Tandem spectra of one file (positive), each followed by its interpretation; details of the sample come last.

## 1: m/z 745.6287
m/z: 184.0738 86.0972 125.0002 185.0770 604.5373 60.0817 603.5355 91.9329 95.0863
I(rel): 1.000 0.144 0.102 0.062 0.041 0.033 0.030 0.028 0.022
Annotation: Lipid SM 37:1;O2 (C42H85N2O6P, [M+H]+); chains and positions are not fixed. Estimated probability 0.98. tR 13.3 min.
Assigned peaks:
  184.0738 C5H15NO4P+
  125.0002 C2H6O4P+
  86.0972 C5H12N+

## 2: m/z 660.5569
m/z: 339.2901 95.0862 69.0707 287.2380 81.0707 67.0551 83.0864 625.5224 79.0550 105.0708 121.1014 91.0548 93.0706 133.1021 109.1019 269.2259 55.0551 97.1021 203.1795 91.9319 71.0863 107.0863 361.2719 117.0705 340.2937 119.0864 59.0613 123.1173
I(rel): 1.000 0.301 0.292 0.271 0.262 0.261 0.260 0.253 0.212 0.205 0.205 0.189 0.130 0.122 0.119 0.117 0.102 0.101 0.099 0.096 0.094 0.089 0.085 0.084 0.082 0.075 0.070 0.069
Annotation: Ion formula probably C41H74NO5+. tR 13.4 min.
Assigned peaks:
  625.5224 C41H69O4+ (H2O + NH3 lost)
  339.2901 C21H39O3+
  287.2380 C20H31O+
  203.1795 C15H23+
  133.1021 C10H13+
  123.1173 C9H15+
  121.1014 C9H13+
  119.0864 C9H11+
  117.0705 C9H9+
  109.1019 C8H13+
  107.0863 C8H11+
  105.0708 C8H9+
  97.1021 C7H13+
  95.0862 C7H11+
  93.0706 C7H9+
  91.0548 C7H7+
  83.0864 C6H11+
  81.0707 C6H9+
  79.0550 C6H7+
  71.0863 C5H11+
  69.0707 C5H9+
  67.0551 C5H7+
  55.0551 C4H7+

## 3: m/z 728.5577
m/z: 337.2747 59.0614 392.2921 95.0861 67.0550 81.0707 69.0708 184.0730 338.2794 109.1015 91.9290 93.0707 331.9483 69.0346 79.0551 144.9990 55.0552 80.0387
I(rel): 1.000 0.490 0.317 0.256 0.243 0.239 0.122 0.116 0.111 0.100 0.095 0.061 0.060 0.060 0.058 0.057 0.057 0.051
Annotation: Ion C41H79NO7P+, likely [M+H]+ of C41H78NO7P; structure open. Class: Glycerophospholipids. Estimated probability 0.96. tR 13.5 min.
Assigned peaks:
  392.2921 C20H43NO4P+
  337.2747 C21H37O3+
  184.0730 C9H12O4+•
  109.1015 C8H13+
  95.0861 C7H11+
  93.0707 C7H9+
  81.0707 C6H9+
  79.0551 C6H7+
  69.0708 C5H9+
  69.0346 C4H5O+
  67.0550 C5H7+
  55.0552 C4H7+

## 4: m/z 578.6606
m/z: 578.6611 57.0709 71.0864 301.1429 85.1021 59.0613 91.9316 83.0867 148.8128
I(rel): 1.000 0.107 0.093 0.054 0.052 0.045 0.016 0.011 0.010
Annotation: The ion is C40H84N+. Class: Organonitrogen compounds. Estimated probability 0.99. tR 14.8 min.
Assigned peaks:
  578.6611 precursor
  85.1021 C6H13+
  83.0867 C6H11+
  71.0864 C5H11+
  57.0709 C4H9+

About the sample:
Species: Homo sapiens
Acquired on: Q-Exactive
Preparation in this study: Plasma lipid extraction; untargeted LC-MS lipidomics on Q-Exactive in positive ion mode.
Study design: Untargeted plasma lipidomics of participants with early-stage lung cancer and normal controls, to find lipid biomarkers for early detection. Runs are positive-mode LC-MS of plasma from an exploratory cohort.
Method: positive mode LC-MS, Q-Exactive
Material: plasma
Clinical group: normal control
Project: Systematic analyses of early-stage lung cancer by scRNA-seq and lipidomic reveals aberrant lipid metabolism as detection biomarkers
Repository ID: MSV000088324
